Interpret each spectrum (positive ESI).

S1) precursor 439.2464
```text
337.178 100 = C20H26NaO3+
439.246 83 = C25H36NaO5+ precursor
338.181 18
355.188 9 = C20H28NaO4+ (loss of C5H8O)
339.293 6
339.183 3
395.256 3
293.184 3
98.987 2
95.088 2
```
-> Ion C25H36NaO5+, likely [M+Na]+ of C25H36O5; structure open. (p = 0.95). Observed at 7.5 min.

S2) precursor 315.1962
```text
161.097 100 = C11H13O+
147.081 50 = C10H11O+
297.186 38 = C20H25O2+ (loss of H2O)
269.190 36 = C19H25O+ (loss of CH2O2)
315.196 34 = C20H27O3+ precursor
149.097 24 = C10H13O+
121.102 17 = C9H13+
189.091 14 = C12H13O2+
105.070 13 = C8H9+
119.089 13
162.100 13
133.064 10
173.134 8 = C13H17+
298.189 8
109.102 8 = C8H13+
195.117 7 = C15H15+
143.085 6 = C11H11+
147.115 5
```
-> Ion formula C20H27O3+; adduct and structure open. (p = 1.00). Observed at 7.4 min.

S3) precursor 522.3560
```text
184.074 100 = C5H15NO4P+
104.108 22 = C5H14NO+
522.355 19 = C26H53NO7P+ precursor
125.001 7 = C2H6O4P+
185.077 6
504.346 4 = C26H51NO6P+ (loss of H2O)
339.290 4
258.111 3
86.098 3
```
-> LPC 18:1, C26H52NO7P, [M+H]+; lysophosphatidylcholine by its class-specific fragments. Double-bond position and branching are not determined. Observed at 7.2 min.

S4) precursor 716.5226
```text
575.504 100 = C37H67O4+
577.518 51
576.506 40
578.521 15
239.238 10 = C16H31O+
306.279 9 = C20H36NO+
313.275 6 = C19H37O3+
95.085 4 = C7H11+
579.534 4 = C37H71O4+
337.277 4
282.282 4
307.282 3
263.239 3
109.103 3
308.294 3
81.073 3
184.069 2
265.258 2
```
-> Fragments are those of a phosphatidylethanolamine. Mass fits PE 34:2, C39H74NO8P, as [M+H]+. Observed at 9.4 min.

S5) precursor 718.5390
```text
577.519 100 = C37H69O4+
575.506 45 = C37H67O4+
578.522 39
576.510 21
306.280 14 = C20H36NO+
282.280 12 = C18H36NO+
579.529 7
601.520 6
308.295 6
623.501 5 = C34H72O7P+ (loss of C5H5NO)
307.282 5
265.250 4
313.277 4
135.121 4
602.523 3
123.119 3
95.087 3
337.277 3
```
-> [M+H]+ of PE 34:1, C39H76NO8P (rule-based lipid annotation). Sum composition; the individual chains are not resolved. Observed at 9.3 min.

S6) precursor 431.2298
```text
158.097 100 = C11H12N+
185.108 57 = C12H13N2+
168.081 25 = C12H10N+
156.082 23 = C11H10N+
284.175 23 = C14H24N2O4+•
196.076 21 = C13H10NO+
159.099 14
130.050 13 = C5H8NO3+
213.105 12
130.065 11 = C9H8N+
257.117 11
127.086 11
170.097 10 = C12H12N+
120.067 9 = C4H10NO3+
267.150 8 = C17H19N2O+
186.112 7
144.080 7
197.080 7
```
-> Ion C22H31N4O5+, likely [M+H]+ of C22H30N4O5; structure open. (p = 0.94). Observed at 3.6 min.
Candidates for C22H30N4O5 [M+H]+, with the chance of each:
  CC1NC(C(=O)NC(C(=O)NC(C(=O)O)C(C)O)C(C)C)Cc2c1[nH]c1ccccc21 (in silico) 22%
  not listed 78%

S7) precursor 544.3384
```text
146.982 100 = C2H5NaO4P+
485.264 85 = C23H43NaO7P+ (loss of C3H9N)
339.289 79 = C19H40NaO3+
544.335 39 = C26H52NNaO7P+ precursor
486.264 20
340.294 17
86.097 11 = C5H12N+
164.992 8
265.251 4 = C16H34NaO+
97.104 4
541.835 4
240.100 3
485.188 3
486.181 3
149.136 3
153.131 3
107.087 3
95.083 3
```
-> Ion C26H52NNaO7P+, likely [M+Na]+ of C26H52NO7P; structure open. Class: Glycerophospholipids. (p = 0.97). Observed at 7.1 min.

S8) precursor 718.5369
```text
577.519 100 = C37H69O4+
578.525 43
282.278 16
579.532 10
306.279 9
575.512 6
307.289 5
265.254 5 = C18H33O+
339.287 4
239.233 4
283.273 4
519.254 4
308.291 3
601.493 3
```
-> [M+H]+ of PE 34:1, C39H76NO8P (rule-based lipid annotation). Sum composition; the individual chains are not resolved. Observed at 8.3 min.

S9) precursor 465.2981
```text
339.290 100 = C21H39O3+
155.011 51 = C3H8O5P+
183.042 45 = C5H12O5P+
340.294 26
127.016 25 = C2H8O4P+
98.985 22 = H4O4P+
201.053 11 = C5H14O6P+
95.087 4 = C7H11+
135.118 4 = C10H15+
109.102 4 = C8H13+
341.295 4
121.102 3
116.996 3
184.047 3
149.134 2
156.017 2
83.087 2
97.103 2
```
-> Ion C23H46O7P+, likely [M+H]+ of C23H45O7P; structure open. Class: Glycerophospholipids. (p = 0.97). Observed at 8.0 min.
Candidates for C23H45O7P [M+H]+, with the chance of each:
  CCCCCCCCC=CCCCCCCCC(=O)OCC(O)COP(=O)(O)OCC 48%
  CCCCCCCCC=CCCCCCCCC(=O)OCC(O)COP(=O)(OC)OC 19%
  not listed 33%

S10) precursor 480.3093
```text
339.291 100 = C21H39O3+
340.292 29
308.296 11 = C20H38NO+
135.118 8 = C10H15+
121.103 8
335.193 6
107.085 5
265.247 4
149.131 4
69.074 4
247.241 4
```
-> Level 3: LPE 18:1 | C23H46NO7P | [M+H]+. Double-bond position and branching are not determined. Observed at 7.1 min.

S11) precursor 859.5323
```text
283.019 100 = C6H13NaO9P+
859.530 26 = C43H81NaO13P+ precursor
577.518 21 = C35H70NaO4+
578.523 11
599.504 7
284.021 6
184.073 4
600.504 4
579.527 4
285.024 3
804.550 3
265.005 3
239.237 2
```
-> Ion C43H81NaO13P+, likely [M+Na]+ of C43H81O13P; structure open. Class: Glycerophospholipids. (p = 0.97). Observed at 9.7 min.

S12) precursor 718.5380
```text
577.520 100 = C37H69O4+
578.522 54
306.281 34 = C20H36NO+
282.278 24
579.530 13
308.298 8
239.240 8
265.258 7
339.290 6 = C21H39O3+
307.282 6
313.275 6 = C19H37O3+
601.521 5
184.077 5 = C12H10NO+
575.502 4
283.286 4
109.102 4
623.477 4
266.250 3
```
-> Level 3: PE 34:1 | C39H76NO8P | [M+H]+. Sum composition; the individual chains are not resolved. Observed at 8.9 min.

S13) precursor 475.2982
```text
307.110 100 = C16H20O4P+
363.175 80 = C20H28O4P+
251.047 73 = C12H12O4P+
364.178 23
308.113 18
419.236 14 = C24H36O4P+ (loss of C4H8)
252.046 9
```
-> Ion C28H44O4P+, likely [M+H]+ of C28H43O4P; structure open. Class: Organic phosphoric acids and derivatives. (p = 0.90). Observed at 8.3 min.
Candidates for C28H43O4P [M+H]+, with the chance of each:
  bis(2,4-ditert-butylphenyl) hydrogen phosphate, CC(C)(C)c1ccc(OP(=O)(O)Oc2ccc(C(C)(C)C)cc2C(C)(C)C)c(C(C)(C)C)c1 30%
  bis(2,6-ditert-butylphenyl) hydrogen phosphate, CC(C)(C)c1cccc(C(C)(C)C)c1OP(=O)(O)Oc1c(C(C)(C)C)cccc1C(C)(C)C 7%
  CC(C)(C)CC(C)(C)c1ccc(OP(=O)(O)Oc2ccc(C(C)(C)CC(C)(C)C)cc2)cc1 4%
  bis(3,5-ditert-butylphenyl) hydrogen phosphate, CC(C)(C)c1cc(OP(=O)(O)Oc2cc(C(C)(C)C)cc(C(C)(C)C)c2)cc(C(C)(C)C)c1 3%
  not listed 56%

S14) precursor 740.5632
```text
262.252 100
306.278 55
184.075 51
603.531 43
308.294 35
601.520 29 = C39H69O4+
542.495 21 = C36H64NO2+
560.504 19
722.556 17
263.255 14
309.294 13
604.542 12 = C35H75NO4P+
307.285 10
561.505 9
602.526 9
280.262 8
260.236 7
337.276 7 = C21H37O3+
```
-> Level 3: PC O-34:4 | C42H78NO7P | [M+H]+. Sum composition; the individual chains are not resolved. Observed at 10.1 min.

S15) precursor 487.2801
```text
487.281 100 = C23H45NaO7P+ precursor
339.292 22 = C21H39O3+
148.998 19 = C2H7NaO4P+
340.298 10
223.036 8 = C5H13NaO6P+
379.280 7
441.236 5
485.378 5
341.297 3
380.290 3
469.267 3
470.272 2
176.994 2
95.086 2 = C7H11+
```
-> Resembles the [M+Na]+ spectrum of LPA 18:1 (m/z 459.2482); the precursor differs by +C2H4. Likely C23H45O7P, observed as [M+Na]+. The link is tentative. Observed at 8.0 min.

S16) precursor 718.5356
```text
577.520 100 = C37H69O4+
578.523 40
282.281 14 = C18H36NO+
308.292 12
306.280 9 = C20H36NO+
184.074 7 = C5H15NO4P+
579.529 7
265.251 7
307.285 7
339.288 4
309.308 4
239.236 3
135.119 3
```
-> Ion formula C39H77NO8P+; adduct and structure open. Class: Glycerophospholipids. (p = 1.00). Observed at 8.2 min.

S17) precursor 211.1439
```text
161.108 100 = C10H13N2+ (loss of CH6O2)
195.092 44
149.108 40 = C9H13N2+ (loss of C2H6O2)
150.115 19 = C9H14N2+•
146.085 18 = C9H10N2+•
135.092 14 = C8H11N2+ (loss of C3H8O2)
211.147 12 = C11H19N2O2+ precursor
138.128 10 = C9H16N+ (loss of C2H3NO2)
209.128 10
162.109 8
196.095 7
185.072 6
178.113 5
```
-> Ion C11H19N2O2+, likely [M+H]+ of C11H18N2O2; structure open. (p = 0.97). Observed at 3.4 min.

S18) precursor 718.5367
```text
577.521 100 = C37H69O4+
578.522 46
306.280 20 = C20H36NO+
282.280 18 = C18H36NO+
579.521 9
308.292 9
575.510 7
337.277 6
313.275 4 = C19H37O3+
574.493 4
239.236 4
135.118 4
577.429 4
283.288 3
```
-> Level 3: PE 34:1 | C39H76NO8P | [M+H]+. Only the total of carbons and double bonds is known. Observed at 8.3 min.

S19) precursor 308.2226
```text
308.223 100 = C18H30NO3+ precursor
290.212 67 = C18H28NO2+ (loss of H2O)
179.130 11 = C11H17NO+•
262.218 10 = C17H28NO+ (loss of CH2O2)
291.217 9
136.077 5 = C8H10NO+
122.061 4 = C7H8NO+
192.139 3 = C12H18NO+
263.224 2
292.218 2
123.070 2
```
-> Ion C18H30NO3+, likely [M+H]+ of C18H29NO3; structure open. (p = 0.97). Observed at 4.7 min.
Candidates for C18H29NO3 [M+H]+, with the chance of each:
  1-hydroxy-12-(5-hydroxy-6-methylpyridin-2-yl)dodecan-6-one, Cc1nc(CCCCCCC(=O)CCCCCO)ccc1O 6%
  12-(4-hydroxyanilino)dodecanoic acid, O=C(O)CCCCCCCCCCCNc1ccc(O)cc1 4%
  O=C(O)CC1(CN2CC3(CCCCC3)CC2=O)CCCCC1 3%
  not listed 87%

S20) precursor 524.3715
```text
184.074 100 = C5H15NO4P+
104.108 33 = C5H14NO+
524.369 27 = C26H55NO7P+ precursor
125.001 9 = C2H6O4P+
185.077 7
506.359 5
86.098 5
258.112 4 = C8H21NO6P+
341.305 4
357.230 2
```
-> [M+H]+ of LPC 18:0, C26H54NO7P (rule-based lipid annotation). Observed at 7.7 min.

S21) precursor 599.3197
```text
339.290 100 = C21H39O3+
340.294 24
155.011 12 = C3H8O5P+
265.253 5 = C18H33O+
98.985 4
173.022 4
335.074 3
261.037 3
341.297 3
```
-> Ion C27H52O12P+, likely [M+H]+ of C27H51O12P; structure open. Class: Glycerophospholipids. (p = 0.99). Observed at 6.9 min.

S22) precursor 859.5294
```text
283.020 100 = C6H13NaO9P+
859.531 32 = C43H81NaO13P+ precursor
577.519 17
578.522 10
284.023 8
599.502 5 = C37H68NaO4+
184.073 4
579.529 3
804.557 2
285.026 2
600.512 2
```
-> Ion C43H81NaO13P+, likely [M+Na]+ of C43H81O13P; structure open. Class: Glycerophospholipids. (p = 0.97). Observed at 9.7 min.

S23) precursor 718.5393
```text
577.518 100
578.523 39
306.280 27 = C20H36NO+
282.279 21 = C18H36NO+
308.296 9 = C20H38NO+
575.507 7 = C37H67O4+
579.519 7
339.291 5 = C21H39O3+
283.281 5
307.278 5
265.254 4 = C18H33O+
313.274 4 = C19H37O3+
239.235 4
95.089 4
109.101 3
576.515 3
263.236 3
601.522 3
```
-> Level 3: PE 34:1 | C39H76NO8P | [M+H]+. Observed at 8.7 min.

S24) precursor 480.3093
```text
339.290 100 = C21H39O3+
340.293 27
308.296 18 = C20H38NO+
309.298 11
461.207 7
135.118 5 = C10H15+
265.255 4 = C18H33O+
121.102 4
341.297 3
98.982 3
95.087 3
198.055 3
173.022 3
462.213 3
155.008 2
81.072 2
142.028 2
290.160 2
```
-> Level 3: LPE 18:1 | C23H46NO7P | [M+H]+. The chain is known only by its carbons and double bonds. Observed at 7.2 min.

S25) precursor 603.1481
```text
313.069 100 = C15H14NaO6+
139.040 22 = C7H7O3+
314.072 15
331.079 7 = C15H16NaO7+
347.047 6
291.085 6 = C13H16NaO6+
292.091 5
310.063 5
319.066 4
365.048 3
315.081 3
123.046 3
140.042 3
343.045 2
328.069 2
361.058 2
163.040 2
293.091 2
```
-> Ion formula C30H28NaO12+; adduct and structure open. Class: Flavonoids. (p = 0.98). Observed at 3.1 min.

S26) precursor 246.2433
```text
246.244 100 = C14H32NO2+ precursor
228.233 15 = C14H30NO+ (loss of H2O)
106.087 10 = C4H12NO2+
88.075 5 = C4H10NO+
202.217 4 = C12H28NO+ (loss of C2H4O)
```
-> Ion formula C14H32NO2+; adduct and structure open. (p = 1.00). Observed at 5.1 min.
Candidates, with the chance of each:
  2-[decyl(2-hydroxyethyl)amino]ethanol, CCCCCCCCCCN(CCO)CCO as [M+H]+ 16%
  Myristic acid, CCCCCCCCCCCCCC(=O)O as [M+NH4]+ 6%
  not listed 78%

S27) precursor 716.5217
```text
575.504 100 = C37H67O4+
576.508 47
577.518 29
239.239 7 = C16H31O+
578.523 7
306.281 6 = C20H36NO+
573.485 5
313.279 4
282.280 4
337.267 3
574.491 3
95.087 3
263.237 3
109.103 2
97.102 2
81.068 2
184.071 2
```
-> [M+H]+ of PE 34:2, C39H74NO8P (rule-based lipid annotation). Only the total of carbons and double bonds is known. Observed at 9.5 min.

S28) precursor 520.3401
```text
184.074 100 = C5H15NO4P+
104.108 22 = C5H14NO+
520.340 18 = C26H51NO7P+ precursor
125.001 8 = C2H6O4P+
185.077 5
86.098 4 = C5H12N+
502.330 4
337.274 3
258.110 3
```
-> [M+H]+ of LPC 18:2, C26H50NO7P (rule-based lipid annotation). Observed at 6.8 min.

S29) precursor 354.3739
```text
354.374 100 = C23H48NO+ precursor
284.296 42 = C18H38NO+ (loss of C5H10)
285.297 8
158.156 2
95.091 2
352.360 2
116.107 2 = C6H14NO+
```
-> Ion C23H48NO+, likely [M+H]+ of C23H47NO; structure open. (p = 0.97). Observed at 10.1 min.

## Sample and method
Source given for the study: food metagenome
MS platform: maXis
Sample metadata: method: C18 reverse phase UHPLC, ESI positive, Bruker maXis impact HD; material: Chocolate_sweet_or_dark; setting: solid material, frozen; food category: food_source_plant; extract: ethanol-water (19:1)
Study: GFOP - Food - Beverage - Data set 1
